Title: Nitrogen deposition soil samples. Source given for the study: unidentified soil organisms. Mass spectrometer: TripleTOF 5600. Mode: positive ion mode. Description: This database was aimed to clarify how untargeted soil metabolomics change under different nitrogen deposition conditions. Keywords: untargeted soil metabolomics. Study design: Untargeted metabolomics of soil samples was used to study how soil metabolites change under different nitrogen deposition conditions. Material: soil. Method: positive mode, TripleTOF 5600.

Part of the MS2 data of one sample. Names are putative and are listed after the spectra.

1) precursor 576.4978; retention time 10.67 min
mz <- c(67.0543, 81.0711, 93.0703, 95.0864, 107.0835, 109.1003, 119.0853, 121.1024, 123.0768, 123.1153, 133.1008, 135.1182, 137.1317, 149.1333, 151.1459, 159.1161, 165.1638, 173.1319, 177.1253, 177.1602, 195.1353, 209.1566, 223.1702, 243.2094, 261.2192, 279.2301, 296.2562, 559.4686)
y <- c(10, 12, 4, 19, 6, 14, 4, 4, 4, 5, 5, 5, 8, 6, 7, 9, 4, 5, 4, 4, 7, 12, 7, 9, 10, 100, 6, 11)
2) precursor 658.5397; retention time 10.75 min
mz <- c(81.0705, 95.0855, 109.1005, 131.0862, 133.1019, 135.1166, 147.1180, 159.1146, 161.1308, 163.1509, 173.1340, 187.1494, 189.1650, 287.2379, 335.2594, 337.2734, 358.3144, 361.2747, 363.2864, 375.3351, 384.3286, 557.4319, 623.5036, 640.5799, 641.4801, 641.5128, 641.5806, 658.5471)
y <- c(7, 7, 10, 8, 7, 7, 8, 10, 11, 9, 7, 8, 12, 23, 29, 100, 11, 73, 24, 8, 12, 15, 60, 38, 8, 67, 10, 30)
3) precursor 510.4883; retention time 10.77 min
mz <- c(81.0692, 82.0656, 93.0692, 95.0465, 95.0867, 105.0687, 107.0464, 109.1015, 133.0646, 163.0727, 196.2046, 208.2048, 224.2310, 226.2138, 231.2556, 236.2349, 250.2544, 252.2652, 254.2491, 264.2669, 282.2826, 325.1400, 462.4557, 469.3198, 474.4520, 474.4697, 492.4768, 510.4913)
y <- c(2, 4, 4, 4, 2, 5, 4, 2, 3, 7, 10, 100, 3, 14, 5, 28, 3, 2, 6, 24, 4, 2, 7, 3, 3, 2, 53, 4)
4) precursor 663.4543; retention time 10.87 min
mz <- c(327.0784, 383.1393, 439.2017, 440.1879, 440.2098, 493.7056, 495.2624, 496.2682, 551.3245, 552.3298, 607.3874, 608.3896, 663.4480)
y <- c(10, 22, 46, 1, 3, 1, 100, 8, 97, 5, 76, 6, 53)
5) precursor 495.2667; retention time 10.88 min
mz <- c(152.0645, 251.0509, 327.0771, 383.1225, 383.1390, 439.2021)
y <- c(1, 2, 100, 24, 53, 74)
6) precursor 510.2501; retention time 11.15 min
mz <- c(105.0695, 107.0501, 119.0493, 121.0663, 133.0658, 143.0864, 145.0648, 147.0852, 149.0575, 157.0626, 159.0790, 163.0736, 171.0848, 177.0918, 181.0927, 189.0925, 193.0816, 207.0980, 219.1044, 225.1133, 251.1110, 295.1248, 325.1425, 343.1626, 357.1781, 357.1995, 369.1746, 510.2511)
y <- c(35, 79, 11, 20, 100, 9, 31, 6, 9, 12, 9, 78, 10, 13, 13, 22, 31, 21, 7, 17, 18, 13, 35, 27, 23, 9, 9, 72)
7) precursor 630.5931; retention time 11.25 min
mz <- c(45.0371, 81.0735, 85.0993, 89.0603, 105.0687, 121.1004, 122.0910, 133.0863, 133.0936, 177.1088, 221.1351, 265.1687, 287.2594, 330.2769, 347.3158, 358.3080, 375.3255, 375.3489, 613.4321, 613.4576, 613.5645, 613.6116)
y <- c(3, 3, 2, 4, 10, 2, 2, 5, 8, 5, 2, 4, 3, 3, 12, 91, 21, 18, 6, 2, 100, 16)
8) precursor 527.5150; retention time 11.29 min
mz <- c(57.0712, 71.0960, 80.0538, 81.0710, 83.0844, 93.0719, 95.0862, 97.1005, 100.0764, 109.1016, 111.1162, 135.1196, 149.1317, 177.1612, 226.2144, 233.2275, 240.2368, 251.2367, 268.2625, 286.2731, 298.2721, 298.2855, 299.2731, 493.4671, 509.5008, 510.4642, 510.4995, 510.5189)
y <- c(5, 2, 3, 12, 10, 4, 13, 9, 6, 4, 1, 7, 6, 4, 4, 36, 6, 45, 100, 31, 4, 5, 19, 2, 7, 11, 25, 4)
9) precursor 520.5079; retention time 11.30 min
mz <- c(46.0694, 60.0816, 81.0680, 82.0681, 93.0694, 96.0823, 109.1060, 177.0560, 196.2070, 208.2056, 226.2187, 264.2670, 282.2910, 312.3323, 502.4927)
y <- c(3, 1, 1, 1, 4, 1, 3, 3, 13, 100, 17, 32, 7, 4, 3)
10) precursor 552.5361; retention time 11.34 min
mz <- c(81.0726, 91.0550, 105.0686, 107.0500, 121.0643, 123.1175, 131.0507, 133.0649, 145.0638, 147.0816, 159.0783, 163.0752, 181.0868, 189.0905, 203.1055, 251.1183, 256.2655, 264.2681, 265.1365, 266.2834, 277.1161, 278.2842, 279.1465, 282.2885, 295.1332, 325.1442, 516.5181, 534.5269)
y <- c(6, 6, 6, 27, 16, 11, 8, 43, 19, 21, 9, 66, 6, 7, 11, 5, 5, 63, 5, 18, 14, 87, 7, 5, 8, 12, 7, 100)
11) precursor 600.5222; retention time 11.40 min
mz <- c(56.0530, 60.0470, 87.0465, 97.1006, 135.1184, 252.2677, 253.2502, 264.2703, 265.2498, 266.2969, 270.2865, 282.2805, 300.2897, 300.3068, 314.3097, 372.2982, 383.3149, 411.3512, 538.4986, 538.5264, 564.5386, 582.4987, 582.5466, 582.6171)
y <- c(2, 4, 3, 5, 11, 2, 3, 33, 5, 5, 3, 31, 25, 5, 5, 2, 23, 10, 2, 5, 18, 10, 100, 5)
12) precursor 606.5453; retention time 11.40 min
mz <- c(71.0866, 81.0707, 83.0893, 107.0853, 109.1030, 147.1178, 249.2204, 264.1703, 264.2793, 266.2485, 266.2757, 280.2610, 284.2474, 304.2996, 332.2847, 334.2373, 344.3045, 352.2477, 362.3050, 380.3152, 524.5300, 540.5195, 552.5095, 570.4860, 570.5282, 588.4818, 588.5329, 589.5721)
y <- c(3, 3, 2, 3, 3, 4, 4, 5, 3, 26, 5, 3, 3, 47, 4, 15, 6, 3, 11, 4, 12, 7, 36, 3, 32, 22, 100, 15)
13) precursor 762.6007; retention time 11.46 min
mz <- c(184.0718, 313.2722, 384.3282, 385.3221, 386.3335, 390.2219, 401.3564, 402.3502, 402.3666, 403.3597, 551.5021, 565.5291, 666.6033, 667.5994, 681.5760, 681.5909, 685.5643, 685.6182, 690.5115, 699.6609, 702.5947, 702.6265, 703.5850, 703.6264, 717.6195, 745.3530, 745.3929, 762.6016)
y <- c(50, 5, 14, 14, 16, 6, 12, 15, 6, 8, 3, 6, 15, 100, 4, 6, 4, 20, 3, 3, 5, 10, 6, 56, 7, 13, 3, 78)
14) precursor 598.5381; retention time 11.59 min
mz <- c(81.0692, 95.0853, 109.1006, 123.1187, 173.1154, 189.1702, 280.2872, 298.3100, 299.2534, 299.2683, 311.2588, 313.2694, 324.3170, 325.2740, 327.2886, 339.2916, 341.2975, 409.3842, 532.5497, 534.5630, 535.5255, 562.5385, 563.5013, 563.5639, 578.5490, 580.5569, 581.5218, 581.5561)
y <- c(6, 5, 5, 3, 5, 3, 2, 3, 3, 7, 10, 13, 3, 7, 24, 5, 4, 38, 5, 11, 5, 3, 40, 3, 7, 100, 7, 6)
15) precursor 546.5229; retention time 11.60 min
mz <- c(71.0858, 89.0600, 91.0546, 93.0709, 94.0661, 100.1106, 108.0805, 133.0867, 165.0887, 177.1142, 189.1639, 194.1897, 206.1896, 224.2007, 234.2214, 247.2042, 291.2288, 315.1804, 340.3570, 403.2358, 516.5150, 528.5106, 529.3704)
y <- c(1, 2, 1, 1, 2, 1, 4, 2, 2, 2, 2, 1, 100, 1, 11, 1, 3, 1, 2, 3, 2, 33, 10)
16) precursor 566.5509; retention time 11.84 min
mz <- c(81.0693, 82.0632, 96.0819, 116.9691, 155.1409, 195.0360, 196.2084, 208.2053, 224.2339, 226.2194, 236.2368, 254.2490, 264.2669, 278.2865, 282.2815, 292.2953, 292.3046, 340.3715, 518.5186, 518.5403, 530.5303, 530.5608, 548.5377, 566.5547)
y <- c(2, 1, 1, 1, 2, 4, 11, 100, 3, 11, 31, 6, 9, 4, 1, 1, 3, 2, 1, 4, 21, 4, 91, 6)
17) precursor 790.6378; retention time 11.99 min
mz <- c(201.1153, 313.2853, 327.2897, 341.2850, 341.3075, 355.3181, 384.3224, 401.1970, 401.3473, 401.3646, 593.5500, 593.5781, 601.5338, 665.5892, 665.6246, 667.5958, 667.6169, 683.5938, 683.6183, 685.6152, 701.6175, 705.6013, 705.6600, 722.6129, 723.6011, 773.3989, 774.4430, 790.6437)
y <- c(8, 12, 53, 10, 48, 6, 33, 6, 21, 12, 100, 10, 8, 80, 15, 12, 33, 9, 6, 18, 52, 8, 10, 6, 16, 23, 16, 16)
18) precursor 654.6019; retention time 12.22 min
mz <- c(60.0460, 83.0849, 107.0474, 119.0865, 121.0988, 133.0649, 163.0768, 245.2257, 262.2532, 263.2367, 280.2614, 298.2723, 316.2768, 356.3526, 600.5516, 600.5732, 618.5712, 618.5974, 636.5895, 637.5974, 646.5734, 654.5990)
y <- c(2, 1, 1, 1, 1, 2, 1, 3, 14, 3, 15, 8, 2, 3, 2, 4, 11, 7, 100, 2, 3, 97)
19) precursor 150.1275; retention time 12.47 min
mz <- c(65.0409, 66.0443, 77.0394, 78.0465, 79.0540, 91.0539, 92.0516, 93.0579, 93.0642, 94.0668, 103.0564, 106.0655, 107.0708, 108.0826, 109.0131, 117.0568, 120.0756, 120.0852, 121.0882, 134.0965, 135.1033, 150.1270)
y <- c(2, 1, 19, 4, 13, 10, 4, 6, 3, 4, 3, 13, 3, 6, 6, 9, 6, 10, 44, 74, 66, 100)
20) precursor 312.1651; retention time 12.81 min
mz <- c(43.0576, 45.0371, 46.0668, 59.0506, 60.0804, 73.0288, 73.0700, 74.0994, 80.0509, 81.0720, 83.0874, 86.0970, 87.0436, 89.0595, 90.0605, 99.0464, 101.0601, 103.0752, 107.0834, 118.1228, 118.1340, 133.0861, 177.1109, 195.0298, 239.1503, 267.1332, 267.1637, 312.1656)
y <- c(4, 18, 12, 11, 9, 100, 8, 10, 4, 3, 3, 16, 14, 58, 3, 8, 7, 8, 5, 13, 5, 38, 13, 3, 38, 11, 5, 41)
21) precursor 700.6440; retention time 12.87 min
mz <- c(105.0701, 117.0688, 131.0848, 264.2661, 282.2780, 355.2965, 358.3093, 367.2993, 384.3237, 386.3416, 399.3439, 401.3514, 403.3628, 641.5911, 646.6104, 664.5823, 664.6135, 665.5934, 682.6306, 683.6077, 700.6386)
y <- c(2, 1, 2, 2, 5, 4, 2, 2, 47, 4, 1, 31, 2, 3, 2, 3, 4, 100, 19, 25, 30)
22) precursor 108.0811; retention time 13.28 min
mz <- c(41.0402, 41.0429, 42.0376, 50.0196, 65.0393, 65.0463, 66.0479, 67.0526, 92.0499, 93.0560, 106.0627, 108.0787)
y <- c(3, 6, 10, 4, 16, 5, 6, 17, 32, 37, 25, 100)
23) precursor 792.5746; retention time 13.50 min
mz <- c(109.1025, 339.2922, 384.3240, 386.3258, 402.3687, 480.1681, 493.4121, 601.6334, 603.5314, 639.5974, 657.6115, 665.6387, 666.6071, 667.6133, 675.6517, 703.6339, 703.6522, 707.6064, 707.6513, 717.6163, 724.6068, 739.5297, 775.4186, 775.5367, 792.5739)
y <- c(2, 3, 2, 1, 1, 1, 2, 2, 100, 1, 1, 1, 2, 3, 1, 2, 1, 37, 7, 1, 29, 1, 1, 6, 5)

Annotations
1 (576.4978): C36H66NO4+; most likely C36H62O4 as [M+NH4]+. No structure assigned.
Assigned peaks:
  67.0543 C5H7+
  81.0711 C6H9+
  95.0864 C7H11+
  109.1003 C8H13+
  119.0853 C9H11+
  121.1024 C9H13+
  133.1008 C10H13+
  137.1317 C10H17+
  149.1333 C11H17+
  159.1161 C12H15+
  173.1319 C13H17+
  223.1702 C14H23O2+
  243.2094 C18H27+
  279.2301 C18H31O2+
  296.2562 C18H34NO2+
  559.4686 C36H63O4+ (loss of NH3)
Structure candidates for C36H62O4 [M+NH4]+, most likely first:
  15% CCCCCC=CCC=CCCCCCCCC(=O)OC(C=CC=CCCCCCCCC(=O)O)CCCCC
  10% CCCCCC=CCC=CCCCCCCCC(=O)OC(CC=CCC=CCCCCCCCC(=O)O)CCC
  7% FAHFA 18:2/18:2, CCCCCC=CCC=CCCCCCCCC(=O)OC(C=CCC=CCCCCC)CCCCCCC(=O)O
  68% other
2 (658.5397): diacylglycerol; DG 18:2_20:4; C41H68O5; [M+NH4]+.
Assigned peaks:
  81.0705 C6H9+
  95.0855 C7H11+
  109.1005 C8H13+
  131.0862 C10H11+
  133.1019 C10H13+
  135.1166 C10H15+
  147.1180 C11H15+
  187.1494 C14H19+
  189.1650 C14H21+
  287.2379 C20H31O+
  335.2594 C21H35O3+
  337.2734 C21H37O3+
  361.2747 C23H37O3+
  384.3286 C26H42NO+
  623.5036 C41H67O4+ (loss of H2O + NH3)
  641.5128 C41H69O5+ (loss of NH3)
  658.5471 precursor
3 (510.4883): C32H64NO3+; most likely C32H63NO3 as [M+H]+. No structure assigned. Class: Sphingolipids.
Assigned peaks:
  82.0656 C5H8N+
  105.0687 C8H9+
  196.2046 C13H26N+
  208.2048 C14H26N+
  254.2491 C16H32NO+
  264.2669 C18H34N+
  492.4768 C32H62NO2+ (loss of H2O)
  510.4913 precursor
4 (663.4543): Ion formula C42H64O4P+; adduct and structure open.
Assigned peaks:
  383.1393 C22H24O4P+
  439.2017 C26H32O4P+
  495.2624 C30H40O4P+
  551.3245 C34H48O4P+
  607.3874 C38H56O4P+ (loss of C4H8)
  663.4480 precursor
5 (495.2667): Ion formula C30H40O4P+; adduct and structure open. Class: Organic phosphoric acids and derivatives.
Assigned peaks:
  327.0771 C18H16O4P+
  383.1390 C22H24O4P+
  439.2021 C26H32O4P+ (loss of C4H8)
6 (510.2501): Ion formula C29H36NO7+; adduct and structure open.
Assigned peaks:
  105.0695 C8H9+
  107.0501 C7H7O+
  119.0493 C8H7O+
  133.0658 C9H9O+
  143.0864 C11H11+
  145.0648 C10H9O+
  177.0918 C11H13O2+
  189.0925 C12H13O2+
  225.1133 C12H17O4+
  251.1110 C10H19O7+
  325.1425 C20H21O4+
  343.1626 C16H25NO7+•
  357.1781 C17H27NO7+•
  510.2511 precursor
7 (630.5931): Ion formula C40H76N3O2+; adduct and structure open.
Assigned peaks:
  105.0687 C8H9+
  347.3158 C23H41NO+•
  358.3080 C24H40NO+
  375.3255 C25H43O2+
  375.3489 C25H45NO+•
  613.5645 C40H73N2O2+ (loss of NH3)
8 (527.5150): Tentative composition C32H67N2O3+.
Assigned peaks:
  81.0710 C6H9+
  83.0844 C6H11+
  95.0862 C7H11+
  97.1005 C7H13+
  100.0764 C5H10NO+
  149.1317 C11H17+
  233.2275 C17H29+
  251.2367 C17H31O+
  268.2625 C17H34NO+
  286.2731 C17H36NO2+
  298.2721 C18H36NO2+
  509.5008 C32H65N2O2+ (loss of H2O)
9 (520.5079): Lipid: Cer 34:1;O2 (C34H67NO3, [M+H-H2O]+).
Assigned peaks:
  196.2070 C13H26N+
  208.2056 C14H26N+
  264.2670 C18H34N+
10 (552.5361): Ion formula C35H70NO3+; adduct and structure open.
Assigned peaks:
  91.0550 C7H7+
  107.0500 C7H7O+
  121.0643 C8H9O+
  123.1175 C9H15+
  133.0649 C9H9O+
  147.0816 C10H11O+
  264.2681 C18H34N+
  266.2834 C18H36N+
  278.2842 C19H36N+
  534.5269 C35H68NO2+ (loss of H2O)
11 (600.5222): Level 4: C35H70NO6+.
Assigned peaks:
  97.1006 C7H13+
  264.2703 C18H34N+
  282.2805 C18H36NO+
  300.2897 C18H38NO2+
  383.3149 C23H43O4+
12 (606.5453): Ion formula C38H72NO4+; adduct and structure open.
Assigned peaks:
  266.2485 C17H32NO+
  304.2996 C21H38N+
  362.3050 C23H40NO2+
  570.5282 C38H68NO2+ (loss of 2 H2O)
  588.5329 C38H70NO3+ (loss of H2O)
13 (762.6007): Lipid: PC 34:0 (C42H84NO8P, [M+H]+). Only the total of carbons and double bonds is known.
Assigned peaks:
  184.0718 C9H12O4+•
  313.2722 C19H37O3+
  384.3282 C26H42NO+
  403.3597 C27H47O2+
  666.6033 C41H80NO5+ (loss of CH5O3P)
  762.6016 precursor
14 (598.5381): Head-group and chain ions give diacylglycerol: DG 16:1_17:0, C36H68O5, [M+NH4]+.
Assigned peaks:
  81.0692 C6H9+
  95.0853 C7H11+
  109.1006 C8H13+
  311.2588 C19H35O3+
  325.2740 C20H37O3+
  327.2886 C20H39O3+
  339.2916 C21H39O3+
  563.5013 C36H67O4+ (loss of H2O + NH3)
15 (546.5229): Ion formula C36H68NO2+; adduct and structure open. Class: Fatty Acyls.
Assigned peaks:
  206.1896 C14H24N+
  234.2214 C16H28N+
  528.5106 C36H66NO+ (loss of H2O)
16 (566.5509): C36H72NO3+; most likely C36H71NO3 as [M+H]+. No structure assigned. Class: Sphingolipids.
Assigned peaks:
  208.2053 C14H26N+
  236.2368 C16H30N+
  254.2490 C16H32NO+
  264.2669 C18H34N+
  530.5303 C36H68NO+ (loss of 2 H2O)
  548.5377 C36H70NO2+ (loss of H2O)
  566.5547 precursor
17 (790.6378): Precursor ion composition C44H88NO10+; no structure assigned.
Assigned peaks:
  327.2897 C20H39O3+
  341.2850 C24H37O+
  355.3181 C22H43O3+
  401.3646 C24H49O4+
  593.5500 C38H73O4+
  683.6183 C42H83O6+
  722.6129 C40H84NO9+ (loss of C4H4O)
  723.6011 C40H83O10+ (loss of C4H5N)
  790.6437 precursor
18 (654.6019): Ion formula C40H80NO5+; adduct and structure open.
Assigned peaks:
  262.2532 C18H32N+
  280.2614 C18H34NO+
  298.2723 C18H36NO2+
  600.5732 C40H74NO2+ (loss of 3 H2O)
  636.5895 C40H78NO4+ (loss of H2O)
  654.5990 precursor
19 (150.1275): Ion formula C10H16N+; adduct and structure open.
Assigned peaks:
  77.0394 C6H5+ (loss of C4H11N)
  79.0540 C6H7+ (loss of C4H9N)
  91.0539 C7H7+ (loss of C3H9N)
  106.0655 C7H8N+ (loss of C3H8)
  121.0882 C8H11N+•
  134.0965 C9H12N+ (loss of CH4)
  135.1033 C9H13N+•
  150.1270 precursor
20 (312.1651): Ion formula C12H26NO8+; adduct and structure open. Class: Carboxylic acids and derivatives.
Assigned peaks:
  73.0288 C3H5O2+
  87.0436 C4H7O2+
  89.0595 C4H9O2+
  101.0601 C5H9O2+
  103.0752 C5H11O2+
  133.0861 C6H13O3+
  177.1109 C8H17O4+
  239.1503 C10H23O6+ (loss of C2H3NO2)
  312.1656 precursor
Structure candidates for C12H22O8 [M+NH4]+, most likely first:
  18% O=COCCOCCOCCOCCOCCOC=O (in silico)
  82% other
21 (700.6440): Formula only (level 4): ion C42H86NO6+; adduct uncertain.
Assigned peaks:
  282.2780 C18H36NO+
  682.6306 C42H84NO5+ (loss of H2O)
  700.6386 precursor
22 (108.0811): [M+H]+ of 2,6-Dimethylpyridine (C7H9N); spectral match. Cc1cccc(C)n1 Stereochemistry is not determined. Class: Pyridines and derivatives.
Assigned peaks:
  65.0393 C5H5+ (loss of C2H5N)
  92.0499 C6H6N+ (loss of CH4)
23 (792.5746): PG 36:2, C42H79O10P, [M+NH4]+; phosphatidylglycerol (or its isomer BMP) by its class-specific fragments. Sum composition; the individual chains are not resolved.
Assigned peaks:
  603.5314 C39H71O4+
  792.5739 precursor
